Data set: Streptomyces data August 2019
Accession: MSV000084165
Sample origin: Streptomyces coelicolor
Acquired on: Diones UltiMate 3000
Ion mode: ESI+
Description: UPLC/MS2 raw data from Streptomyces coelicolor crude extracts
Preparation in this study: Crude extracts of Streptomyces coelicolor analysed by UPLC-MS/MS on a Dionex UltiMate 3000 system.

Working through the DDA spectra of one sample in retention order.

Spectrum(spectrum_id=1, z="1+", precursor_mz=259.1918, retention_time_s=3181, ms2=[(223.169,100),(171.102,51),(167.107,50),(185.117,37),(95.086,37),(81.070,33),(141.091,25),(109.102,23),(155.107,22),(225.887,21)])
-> Ion C14H27O4+, likely [M+H]+ of C14H26O4; structure open. (p = 0.89).
Annotated peaks: 223.169 C14H23O2+ loss of 2 H2O; 185.117 C10H17O3+ loss of C4H10O; 171.102 C9H15O3+ loss of C5H12O; 155.107 C9H15O2+; 141.091 C8H13O2+; 109.102 C8H13+; 95.086 C7H11+; 81.070 C6H9+

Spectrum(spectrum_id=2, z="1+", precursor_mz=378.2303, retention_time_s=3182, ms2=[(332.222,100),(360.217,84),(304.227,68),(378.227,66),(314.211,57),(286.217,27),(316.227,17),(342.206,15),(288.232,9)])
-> Ion C21H32NO5+, likely [M+H]+ of C21H31NO5; structure open. (p = 0.89).
Annotated peaks: 378.227 precursor; 360.217 C21H30NO4+ loss of H2O; 342.206 C21H28NO3+ loss of 2 H2O; 332.222 C20H30NO3+ loss of CH2O2; 316.227 C20H30NO2+ loss of CH2O3; 314.211 C20H28NO2+ loss of CH2O2 + H2O; 304.227 C19H30NO2+ loss of C2H2O3; 288.232 C19H30NO+ loss of C2H2O4; 286.217 C19H28NO+ loss of C2H4O4

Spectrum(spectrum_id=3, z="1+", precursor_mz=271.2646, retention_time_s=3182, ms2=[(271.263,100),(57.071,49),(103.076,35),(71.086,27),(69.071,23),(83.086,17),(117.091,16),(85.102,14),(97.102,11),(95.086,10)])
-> Ion C17H35O2+, likely [M+H]+ of C17H34O2; structure open. (p = 0.99).
Candidates for C17H34O2 [M+H]+, with the chance of each: Methyl hexadecanoate, CCCCCCCCCCCCCCCC(=O)OC 0.38; none of these 0.62
Annotated peaks: 271.263 precursor; 117.091 C6H13O2+; 103.076 C5H11O2+; 97.102 C7H13+; 95.086 C7H11+; 85.102 C6H13+; 83.086 C6H11+; 71.086 C5H11+; 69.071 C5H9+; 57.071 C4H9+

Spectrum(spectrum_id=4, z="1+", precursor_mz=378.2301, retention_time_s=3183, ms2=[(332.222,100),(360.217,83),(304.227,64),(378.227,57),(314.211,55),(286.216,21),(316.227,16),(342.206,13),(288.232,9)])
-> Ion C21H32NO5+, likely [M+H]+ of C21H31NO5; structure open. (p = 0.89).
Annotated peaks: 378.227 precursor; 360.217 C21H30NO4+ loss of H2O; 342.206 C21H28NO3+ loss of 2 H2O; 332.222 C20H30NO3+ loss of CH2O2; 316.227 C20H30NO2+ loss of CH2O3; 314.211 C20H28NO2+ loss of CH2O2 + H2O; 304.227 C19H30NO2+ loss of C2H2O3; 288.232 C19H30NO+ loss of C2H2O4; 286.216 C19H28NO+ loss of C2H4O4

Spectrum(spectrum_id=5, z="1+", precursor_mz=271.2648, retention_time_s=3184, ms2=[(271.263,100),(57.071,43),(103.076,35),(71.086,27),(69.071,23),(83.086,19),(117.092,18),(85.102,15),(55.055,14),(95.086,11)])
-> Ion C17H35O2+, likely [M+H]+ of C17H34O2; structure open. (p = 0.99).
Candidates for C17H34O2 [M+H]+, with the chance of each: Methyl hexadecanoate, CCCCCCCCCCCCCCCC(=O)OC 0.38; none of these 0.62
Annotated peaks: 271.263 precursor; 117.092 C6H13O2+; 103.076 C5H11O2+; 95.086 C7H11+; 85.102 C6H13+; 83.086 C6H11+; 71.086 C5H11+; 69.071 C5H9+; 57.071 C4H9+; 55.055 C4H7+

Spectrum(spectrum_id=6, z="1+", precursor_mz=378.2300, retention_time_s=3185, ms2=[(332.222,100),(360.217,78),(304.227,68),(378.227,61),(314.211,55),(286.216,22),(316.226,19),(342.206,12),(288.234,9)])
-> Ion C21H32NO5+, likely [M+H]+ of C21H31NO5; structure open. (p = 0.89).
Annotated peaks: 378.227 precursor; 360.217 C21H30NO4+ loss of H2O; 342.206 C21H28NO3+ loss of 2 H2O; 332.222 C20H30NO3+ loss of CH2O2; 316.226 C20H30NO2+ loss of CH2O3; 314.211 C20H28NO2+ loss of CH2O2 + H2O; 304.227 C19H30NO2+ loss of C2H2O3; 288.234 C19H30NO+ loss of C2H2O4; 286.216 C19H28NO+ loss of C2H4O4

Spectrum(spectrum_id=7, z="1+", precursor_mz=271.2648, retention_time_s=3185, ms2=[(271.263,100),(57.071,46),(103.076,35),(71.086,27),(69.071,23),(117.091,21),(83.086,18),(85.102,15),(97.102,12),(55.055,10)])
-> Ion C17H35O2+, likely [M+H]+ of C17H34O2; structure open. (p = 0.99).
Candidates for C17H34O2 [M+H]+, with the chance of each: Methyl hexadecanoate, CCCCCCCCCCCCCCCC(=O)OC 0.38; none of these 0.62
Annotated peaks: 271.263 precursor; 117.091 C6H13O2+; 103.076 C5H11O2+; 97.102 C7H13+; 85.102 C6H13+; 83.086 C6H11+; 71.086 C5H11+; 69.071 C5H9+; 57.071 C4H9+; 55.055 C4H7+

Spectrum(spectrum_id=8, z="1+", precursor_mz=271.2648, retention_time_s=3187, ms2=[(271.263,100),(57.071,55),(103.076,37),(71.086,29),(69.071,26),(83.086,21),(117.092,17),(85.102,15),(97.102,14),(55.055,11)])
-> Ion C17H35O2+, likely [M+H]+ of C17H34O2; structure open. Class: Fatty Acyls. (p = 0.99).
Candidates for C17H34O2 [M+H]+, with the chance of each: Methyl hexadecanoate, CCCCCCCCCCCCCCCC(=O)OC 0.38; none of these 0.62
Annotated peaks: 271.263 precursor; 117.092 C6H13O2+; 103.076 C5H11O2+; 97.102 C7H13+; 85.102 C6H13+; 83.086 C6H11+; 71.086 C5H11+; 69.071 C5H9+; 57.071 C4H9+; 55.055 C4H7+

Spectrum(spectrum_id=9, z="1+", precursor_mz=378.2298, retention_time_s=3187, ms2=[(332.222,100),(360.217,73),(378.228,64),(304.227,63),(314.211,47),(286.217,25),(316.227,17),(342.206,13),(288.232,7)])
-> Ion C21H32NO5+, likely [M+H]+ of C21H31NO5; structure open. (p = 0.89).
Annotated peaks: 378.228 precursor; 360.217 C21H30NO4+ loss of H2O; 342.206 C21H28NO3+ loss of 2 H2O; 332.222 C20H30NO3+ loss of CH2O2; 316.227 C20H30NO2+ loss of CH2O3; 314.211 C20H28NO2+ loss of CH2O2 + H2O; 304.227 C19H30NO2+ loss of C2H2O3; 288.232 C19H30NO+ loss of C2H2O4; 286.217 C19H28NO+ loss of C2H4O4

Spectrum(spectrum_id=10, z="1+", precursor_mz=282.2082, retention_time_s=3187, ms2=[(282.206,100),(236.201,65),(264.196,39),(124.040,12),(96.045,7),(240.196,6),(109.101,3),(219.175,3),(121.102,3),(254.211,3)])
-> The ion is C16H28NO3+. (p = 0.99).
Annotated peaks: 282.206 precursor; 264.196 C16H26NO2+ loss of H2O; 254.211 C15H28NO2+ loss of CO; 240.196 C14H26NO2+ loss of C2H2O; 236.201 C15H26NO+ loss of CH2O2; 219.175 C15H23O+ loss of CH5NO2; 124.040 C6H6NO2+; 121.102 C9H13+; 109.101 C8H13+; 96.045 C5H6NO+

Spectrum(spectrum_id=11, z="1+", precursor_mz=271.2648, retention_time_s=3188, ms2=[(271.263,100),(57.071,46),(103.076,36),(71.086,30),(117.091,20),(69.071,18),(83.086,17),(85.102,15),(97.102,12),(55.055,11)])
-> Ion C17H35O2+, likely [M+H]+ of C17H34O2; structure open. (p = 0.98).
Candidates for C17H34O2 [M+H]+, with the chance of each: Methyl hexadecanoate, CCCCCCCCCCCCCCCC(=O)OC 0.38; none of these 0.62
Annotated peaks: 271.263 precursor; 117.091 C6H13O2+; 103.076 C5H11O2+; 97.102 C7H13+; 85.102 C6H13+; 83.086 C6H11+; 71.086 C5H11+; 69.071 C5H9+; 57.071 C4H9+; 55.055 C4H7+

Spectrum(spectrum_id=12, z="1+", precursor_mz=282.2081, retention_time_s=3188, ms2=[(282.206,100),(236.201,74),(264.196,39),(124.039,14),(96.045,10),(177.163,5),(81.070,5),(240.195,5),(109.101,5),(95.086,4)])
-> The ion is C16H28NO3+. (p = 0.99).
Annotated peaks: 282.206 precursor; 264.196 C16H26NO2+ loss of H2O; 240.195 C14H26NO2+ loss of C2H2O; 236.201 C15H26NO+ loss of CH2O2; 177.163 C13H21+; 124.039 C6H6NO2+; 109.101 C8H13+; 96.045 C5H6NO+; 95.086 C7H11+; 81.070 C6H9+

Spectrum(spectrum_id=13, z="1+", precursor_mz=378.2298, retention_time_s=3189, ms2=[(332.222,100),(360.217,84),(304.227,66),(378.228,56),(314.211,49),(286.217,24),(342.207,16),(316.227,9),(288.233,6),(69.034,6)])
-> Ion C21H32NO5+, likely [M+H]+ of C21H31NO5; structure open. (p = 0.89).
Annotated peaks: 378.228 precursor; 360.217 C21H30NO4+ loss of H2O; 342.207 C21H28NO3+ loss of 2 H2O; 332.222 C20H30NO3+ loss of CH2O2; 316.227 C20H30NO2+ loss of CH2O3; 314.211 C20H28NO2+ loss of CH2O2 + H2O; 304.227 C19H30NO2+ loss of C2H2O3; 288.233 C19H30NO+ loss of C2H2O4; 286.217 C19H28NO+ loss of C2H4O4; 69.034 C4H5O+

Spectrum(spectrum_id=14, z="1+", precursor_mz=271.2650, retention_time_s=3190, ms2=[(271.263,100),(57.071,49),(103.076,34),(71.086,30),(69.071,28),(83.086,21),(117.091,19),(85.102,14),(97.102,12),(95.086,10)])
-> Ion C17H35O2+, likely [M+H]+ of C17H34O2; structure open. (p = 0.98).
Candidates for C17H34O2 [M+H]+, with the chance of each: Methyl hexadecanoate, CCCCCCCCCCCCCCCC(=O)OC 0.38; none of these 0.62
Annotated peaks: 271.263 precursor; 117.091 C6H13O2+; 103.076 C5H11O2+; 97.102 C7H13+; 95.086 C7H11+; 85.102 C6H13+; 83.086 C6H11+; 71.086 C5H11+; 69.071 C5H9+; 57.071 C4H9+

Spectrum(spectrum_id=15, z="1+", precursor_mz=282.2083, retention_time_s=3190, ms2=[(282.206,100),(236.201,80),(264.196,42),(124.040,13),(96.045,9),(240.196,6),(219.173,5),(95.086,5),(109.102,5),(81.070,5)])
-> The ion is C16H28NO3+. (p = 0.99).
Annotated peaks: 282.206 precursor; 264.196 C16H26NO2+ loss of H2O; 240.196 C14H26NO2+ loss of C2H2O; 236.201 C15H26NO+ loss of CH2O2; 124.040 C6H6NO2+; 109.102 C8H13+; 96.045 C5H6NO+; 95.086 C7H11+; 81.070 C6H9+

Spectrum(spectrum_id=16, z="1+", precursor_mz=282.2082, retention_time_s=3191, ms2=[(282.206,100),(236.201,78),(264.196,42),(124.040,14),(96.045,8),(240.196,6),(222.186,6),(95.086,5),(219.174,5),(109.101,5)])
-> The ion is C16H28NO3+. (p = 0.99).
Annotated peaks: 282.206 precursor; 264.196 C16H26NO2+ loss of H2O; 240.196 C14H26NO2+ loss of C2H2O; 236.201 C15H26NO+ loss of CH2O2; 222.186 C14H24NO+ loss of C2H4O2; 219.174 C15H23O+ loss of CH5NO2; 124.040 C6H6NO2+; 109.101 C8H13+; 96.045 C5H6NO+; 95.086 C7H11+

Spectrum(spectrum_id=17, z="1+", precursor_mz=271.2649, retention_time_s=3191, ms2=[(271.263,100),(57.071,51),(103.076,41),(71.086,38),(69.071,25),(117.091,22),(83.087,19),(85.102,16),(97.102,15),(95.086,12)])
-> Ion C17H35O2+, likely [M+H]+ of C17H34O2; structure open. (p = 0.99).
Candidates for C17H34O2 [M+H]+, with the chance of each: Methyl hexadecanoate, CCCCCCCCCCCCCCCC(=O)OC 0.38; none of these 0.62
Annotated peaks: 271.263 precursor; 117.091 C6H13O2+; 103.076 C5H11O2+; 97.102 C7H13+; 95.086 C7H11+; 85.102 C6H13+; 83.087 C6H11+; 71.086 C5H11+; 69.071 C5H9+; 57.071 C4H9+

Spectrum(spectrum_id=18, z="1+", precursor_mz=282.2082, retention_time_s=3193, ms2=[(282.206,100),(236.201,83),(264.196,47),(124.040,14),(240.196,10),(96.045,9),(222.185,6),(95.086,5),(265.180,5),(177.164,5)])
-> The ion is C16H28NO3+. (p = 0.99).
Annotated peaks: 282.206 precursor; 265.180 C16H25O3+ loss of NH3; 264.196 C16H26NO2+ loss of H2O; 240.196 C14H26NO2+ loss of C2H2O; 236.201 C15H26NO+ loss of CH2O2; 222.185 C14H24NO+ loss of C2H4O2; 177.164 C13H21+; 124.040 C6H6NO2+; 96.045 C5H6NO+; 95.086 C7H11+

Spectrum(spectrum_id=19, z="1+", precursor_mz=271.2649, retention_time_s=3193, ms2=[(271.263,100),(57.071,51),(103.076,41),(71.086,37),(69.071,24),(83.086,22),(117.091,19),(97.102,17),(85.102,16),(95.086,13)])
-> Ion C17H35O2+, likely [M+H]+ of C17H34O2; structure open. (p = 0.99).
Candidates for C17H34O2 [M+H]+, with the chance of each: Methyl hexadecanoate, CCCCCCCCCCCCCCCC(=O)OC 0.38; none of these 0.62
Annotated peaks: 271.263 precursor; 117.091 C6H13O2+; 103.076 C5H11O2+; 97.102 C7H13+; 95.086 C7H11+; 85.102 C6H13+; 83.086 C6H11+; 71.086 C5H11+; 69.071 C5H9+; 57.071 C4H9+

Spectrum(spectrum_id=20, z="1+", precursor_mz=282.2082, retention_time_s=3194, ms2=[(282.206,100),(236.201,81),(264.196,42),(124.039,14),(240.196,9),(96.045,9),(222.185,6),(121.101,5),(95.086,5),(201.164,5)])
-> The ion is C16H28NO3+. (p = 0.99).
Annotated peaks: 282.206 precursor; 264.196 C16H26NO2+ loss of H2O; 240.196 C14H26NO2+ loss of C2H2O; 236.201 C15H26NO+ loss of CH2O2; 222.185 C14H24NO+ loss of C2H4O2; 201.164 C15H21+ loss of CH7NO3; 124.039 C6H6NO2+; 121.101 C9H13+; 96.045 C5H6NO+; 95.086 C7H11+

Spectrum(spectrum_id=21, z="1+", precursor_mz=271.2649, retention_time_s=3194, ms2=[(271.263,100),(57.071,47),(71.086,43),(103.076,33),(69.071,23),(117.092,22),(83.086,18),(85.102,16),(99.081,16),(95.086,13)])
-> Ion C17H35O2+, likely [M+H]+ of C17H34O2; structure open. (p = 0.98).
Candidates for C17H34O2 [M+H]+, with the chance of each: Methyl hexadecanoate, CCCCCCCCCCCCCCCC(=O)OC 0.38; none of these 0.62
Annotated peaks: 271.263 precursor; 117.092 C6H13O2+; 103.076 C5H11O2+; 99.081 C6H11O+; 95.086 C7H11+; 85.102 C6H13+; 83.086 C6H11+; 71.086 C5H11+; 69.071 C5H9+; 57.071 C4H9+

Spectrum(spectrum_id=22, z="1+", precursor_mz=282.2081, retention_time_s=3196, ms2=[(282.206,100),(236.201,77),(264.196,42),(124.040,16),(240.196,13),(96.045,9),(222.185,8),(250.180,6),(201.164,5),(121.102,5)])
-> The ion is C16H28NO3+. (p = 0.99).
Annotated peaks: 282.206 precursor; 264.196 C16H26NO2+ loss of H2O; 250.180 C15H24NO2+ loss of CH4O; 240.196 C14H26NO2+ loss of C2H2O; 236.201 C15H26NO+ loss of CH2O2; 222.185 C14H24NO+ loss of C2H4O2; 201.164 C15H21+ loss of CH7NO3; 124.040 C6H6NO2+; 121.102 C9H13+; 96.045 C5H6NO+

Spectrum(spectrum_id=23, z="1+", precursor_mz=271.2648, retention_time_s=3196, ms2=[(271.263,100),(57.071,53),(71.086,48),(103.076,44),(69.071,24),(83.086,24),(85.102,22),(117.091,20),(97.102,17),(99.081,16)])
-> Ion C17H35O2+, likely [M+H]+ of C17H34O2; structure open. Class: Fatty Acyls. (p = 0.98).
Candidates for C17H34O2 [M+H]+, with the chance of each: Methyl hexadecanoate, CCCCCCCCCCCCCCCC(=O)OC 0.38; none of these 0.62
Annotated peaks: 271.263 precursor; 117.091 C6H13O2+; 103.076 C5H11O2+; 99.081 C6H11O+; 97.102 C7H13+; 85.102 C6H13+; 83.086 C6H11+; 71.086 C5H11+; 69.071 C5H9+; 57.071 C4H9+

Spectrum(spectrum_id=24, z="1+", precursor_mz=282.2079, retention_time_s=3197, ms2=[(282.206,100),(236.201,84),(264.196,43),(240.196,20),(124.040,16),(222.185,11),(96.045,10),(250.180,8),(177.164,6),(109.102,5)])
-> The ion is C16H28NO3+. (p = 0.99).
Annotated peaks: 282.206 precursor; 264.196 C16H26NO2+ loss of H2O; 250.180 C15H24NO2+ loss of CH4O; 240.196 C14H26NO2+ loss of C2H2O; 236.201 C15H26NO+ loss of CH2O2; 222.185 C14H24NO+ loss of C2H4O2; 177.164 C13H21+; 124.040 C6H6NO2+; 109.102 C8H13+; 96.045 C5H6NO+

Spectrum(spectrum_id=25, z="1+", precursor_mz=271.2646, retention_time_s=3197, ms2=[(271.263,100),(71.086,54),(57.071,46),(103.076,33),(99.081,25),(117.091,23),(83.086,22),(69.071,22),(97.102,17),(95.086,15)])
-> Ion C17H35O2+, likely [M+H]+ of C17H34O2; structure open. (p = 0.97).
Candidates for C17H34O2 [M+H]+, with the chance of each: Methyl hexadecanoate, CCCCCCCCCCCCCCCC(=O)OC 0.37; none of these 0.63
Annotated peaks: 271.263 precursor; 117.091 C6H13O2+; 103.076 C5H11O2+; 99.081 C6H11O+; 97.102 C7H13+; 95.086 C7H11+; 83.086 C6H11+; 71.086 C5H11+; 69.071 C5H9+; 57.071 C4H9+

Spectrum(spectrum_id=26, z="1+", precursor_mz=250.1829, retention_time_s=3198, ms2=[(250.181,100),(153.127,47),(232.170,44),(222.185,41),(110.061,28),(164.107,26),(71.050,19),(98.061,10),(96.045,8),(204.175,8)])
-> The ion is C15H24NO2+. (p = 1.00).
Annotated peaks: 250.181 precursor; 232.170 C15H22NO+ loss of H2O; 222.185 C14H24NO+ loss of CO; 204.175 C14H22N+ loss of CH2O2; 164.107 C10H14NO+ loss of C5H10O; 153.127 C10H17O+ loss of C5H7NO; 110.061 C6H8NO+; 98.061 C5H8NO+; 96.045 C5H6NO+; 71.050 C4H7O+

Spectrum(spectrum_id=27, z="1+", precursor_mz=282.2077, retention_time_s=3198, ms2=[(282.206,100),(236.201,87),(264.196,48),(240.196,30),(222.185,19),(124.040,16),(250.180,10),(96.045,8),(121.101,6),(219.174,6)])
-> The ion is C16H28NO3+. (p = 0.99).
Annotated peaks: 282.206 precursor; 264.196 C16H26NO2+ loss of H2O; 250.180 C15H24NO2+ loss of CH4O; 240.196 C14H26NO2+ loss of C2H2O; 236.201 C15H26NO+ loss of CH2O2; 222.185 C14H24NO+ loss of C2H4O2; 219.174 C15H23O+ loss of CH5NO2; 124.040 C6H6NO2+; 121.101 C9H13+; 96.045 C5H6NO+

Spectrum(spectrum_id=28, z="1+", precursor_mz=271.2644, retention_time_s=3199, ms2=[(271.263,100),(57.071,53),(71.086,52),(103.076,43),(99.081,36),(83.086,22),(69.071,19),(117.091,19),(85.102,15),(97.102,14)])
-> Ion C17H35O2+, likely [M+H]+ of C17H34O2; structure open. (p = 0.96).
Candidates for C17H34O2 [M+H]+, with the chance of each: Methyl hexadecanoate, CCCCCCCCCCCCCCCC(=O)OC 0.37; none of these 0.63
Annotated peaks: 271.263 precursor; 117.091 C6H13O2+; 103.076 C5H11O2+; 99.081 C6H11O+; 97.102 C7H13+; 85.102 C6H13+; 83.086 C6H11+; 71.086 C5H11+; 69.071 C5H9+; 57.071 C4H9+

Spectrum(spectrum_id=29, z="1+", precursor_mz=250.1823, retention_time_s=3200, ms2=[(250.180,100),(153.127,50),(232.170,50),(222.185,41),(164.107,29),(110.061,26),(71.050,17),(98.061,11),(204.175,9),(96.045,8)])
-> The ion is C15H24NO2+. (p = 1.00).
Annotated peaks: 250.180 precursor; 232.170 C15H22NO+ loss of H2O; 222.185 C14H24NO+ loss of CO; 204.175 C14H22N+ loss of CH2O2; 164.107 C10H14NO+ loss of C5H10O; 153.127 C10H17O+ loss of C5H7NO; 110.061 C6H8NO+; 98.061 C5H8NO+; 96.045 C5H6NO+; 71.050 C4H7O+

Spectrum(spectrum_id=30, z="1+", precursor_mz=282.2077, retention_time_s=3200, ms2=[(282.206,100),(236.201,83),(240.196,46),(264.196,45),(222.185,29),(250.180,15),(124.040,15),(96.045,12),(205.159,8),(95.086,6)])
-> The ion is C16H28NO3+. (p = 0.99).
Annotated peaks: 282.206 precursor; 264.196 C16H26NO2+ loss of H2O; 250.180 C15H24NO2+ loss of CH4O; 240.196 C14H26NO2+ loss of C2H2O; 236.201 C15H26NO+ loss of CH2O2; 222.185 C14H24NO+ loss of C2H4O2; 205.159 C14H21O+ loss of C2H7NO2; 124.040 C6H6NO2+; 96.045 C5H6NO+; 95.086 C7H11+
